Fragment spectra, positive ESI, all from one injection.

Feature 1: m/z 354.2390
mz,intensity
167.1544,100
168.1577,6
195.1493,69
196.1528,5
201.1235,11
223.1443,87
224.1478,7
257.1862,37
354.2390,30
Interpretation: C18H32N3O4+; most likely C18H31N3O4 as [M+H]+. No structure assigned. Likely class: Carboxylic acids and derivatives. Estimated probability 0.92. tR 185 s.
Annotated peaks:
- 354.2390 C18H32N3O4+ precursor
- 257.1862 C13H25N2O3+
- 223.1443 C12H19N2O2+
- 201.1235 C9H17N2O3+
- 195.1493 C11H19N2O+
- 167.1544 C10H19N2+

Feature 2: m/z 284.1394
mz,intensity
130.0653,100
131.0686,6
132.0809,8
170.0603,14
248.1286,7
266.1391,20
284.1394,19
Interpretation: C16H17N3O2, [M+H]+: cyclo(L-Trp-L-Pro) or an isomer (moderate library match). O=C1NC(Cc2c[nH]c3ccccc23)C(=O)N2CCCC12. tR 184 s.
Annotated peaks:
- 284.1394 C16H18N3O2+ precursor
- 170.0603 C11H8NO+
- 132.0809 C9H10N+
- 130.0653 C9H8N+

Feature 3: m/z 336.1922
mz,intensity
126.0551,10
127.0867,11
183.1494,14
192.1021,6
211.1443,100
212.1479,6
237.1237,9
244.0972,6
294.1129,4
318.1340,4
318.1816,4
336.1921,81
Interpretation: C17H26N3O4+; most likely C17H25N3O4 as [M+H]+. No structure assigned. Estimated probability 0.73. tR 198 s.
Annotated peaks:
- 336.1921 C17H26N3O4+ precursor
- 318.1816 C17H24N3O3+
- 244.0972 C14H14NO3+
- 237.1237 C12H17N2O3+
- 211.1443 C11H19N2O2+
- 192.1021 C11H14NO2+
- 183.1494 C10H19N2O+
- 127.0867 C6H11N2O+

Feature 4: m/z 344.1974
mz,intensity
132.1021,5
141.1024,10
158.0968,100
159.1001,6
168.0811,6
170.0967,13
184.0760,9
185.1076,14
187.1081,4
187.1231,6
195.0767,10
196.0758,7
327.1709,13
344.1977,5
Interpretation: C19H26N3O3+; most likely C19H25N3O3 as [M+H]+. No structure assigned. Estimated probability 0.99. tR 200 s.
Annotated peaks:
- 344.1977 C19H26N3O3+ precursor
- 327.1709 C19H23N2O3+
- 196.0758 C13H10NO+
- 195.0767 C9H11N2O3+
- 187.1231 C12H15N2+
- 187.1081 C8H15N2O3+
- 185.1076 C12H13N2+
- 184.0760 C12H10NO+
- 170.0967 C12H12N+
- 168.0811 C12H10N+
- 158.0968 C11H12N+
- 141.1024 C7H13N2O+
- 132.1021 C6H14NO2+
Structure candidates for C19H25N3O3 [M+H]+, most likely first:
- CCC(C)C(NC(=O)C1Cc2c([nH]c3ccccc23)C(C)N1)C(=O)O (in silico): 0.11
- CC(C)CC(NC(=O)C1Cc2c([nH]c3ccccc23)C(C)N1)C(=O)O (in silico): 0.03
- other: 0.86

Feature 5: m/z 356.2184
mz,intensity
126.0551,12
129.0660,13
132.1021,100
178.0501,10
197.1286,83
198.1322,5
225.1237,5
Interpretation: C17H30N3O5+; most likely C17H29N3O5 as [M+H]+. No structure assigned. Estimated probability 0.90. tR 197 s.
Annotated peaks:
- 225.1237 C11H17N2O3+
- 197.1286 C10H17N2O2+
- 178.0501 C9H8NO3+
- 132.1021 C6H14NO2+
- 129.0660 C5H9N2O2+

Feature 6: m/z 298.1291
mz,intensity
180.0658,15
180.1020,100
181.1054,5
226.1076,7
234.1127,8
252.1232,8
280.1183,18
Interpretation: The ion is C14H20NO6+. Estimated probability 1.00. tR 193 s.
Annotated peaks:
- 280.1183 C14H18NO5+
- 252.1232 C13H18NO4+
- 234.1127 C13H16NO3+
- 226.1076 C11H16NO4+
- 180.1020 C10H14NO2+
- 180.0658 C9H10NO3+

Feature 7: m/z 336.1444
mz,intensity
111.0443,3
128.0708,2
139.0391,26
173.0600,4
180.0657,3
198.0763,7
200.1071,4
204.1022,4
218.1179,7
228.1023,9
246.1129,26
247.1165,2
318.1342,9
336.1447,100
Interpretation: C17H22NO6+; most likely C17H21NO6 as [M+H]+. No structure assigned. Estimated probability 0.76. tR 192 s.
Annotated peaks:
- 336.1447 C17H22NO6+ precursor
- 318.1342 C17H20NO5+
- 246.1129 C14H16NO3+
- 228.1023 C14H14NO2+
- 218.1179 C13H16NO2+
- 204.1022 C12H14NO2+
- 200.1071 C13H14NO+
- 198.0763 C9H12NO4+
- 180.0657 C9H10NO3+
- 173.0600 C11H9O2+
- 139.0391 C7H7O3+
- 128.0708 C6H10NO2+
- 111.0443 C6H7O2+

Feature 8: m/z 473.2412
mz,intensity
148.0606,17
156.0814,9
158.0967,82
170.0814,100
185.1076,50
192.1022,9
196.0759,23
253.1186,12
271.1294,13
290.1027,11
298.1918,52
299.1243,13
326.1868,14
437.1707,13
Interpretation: C24H33N4O6+; most likely C24H32N4O6 as [M+H]+. No structure assigned. Estimated probability 0.93. tR 182 s.
Annotated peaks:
- 326.1868 C19H24N3O2+
- 299.1243 C13H19N2O6+
- 298.1918 C18H24N3O+
- 290.1027 C15H16NO5+
- 271.1294 C12H19N2O5+
- 253.1186 C12H17N2O4+
- 196.0759 C13H10NO+
- 192.1022 C11H14NO2+
- 185.1076 C12H13N2+
- 170.0814 C8H12NO3+
- 158.0967 C11H12N+
- 156.0814 C11H10N+
- 148.0606 C5H10NO4+

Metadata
Sample origin: Herbiconiux sp. YR403
Acquired on: Q Exactive
Method: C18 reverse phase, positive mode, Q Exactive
Material: culture supernatant
Strain: Herbiconiux sp. YR403
Extract: methanol-water (1:1)
Medium: R2A
Project: Populus trees 153 microbial isolates
MassIVE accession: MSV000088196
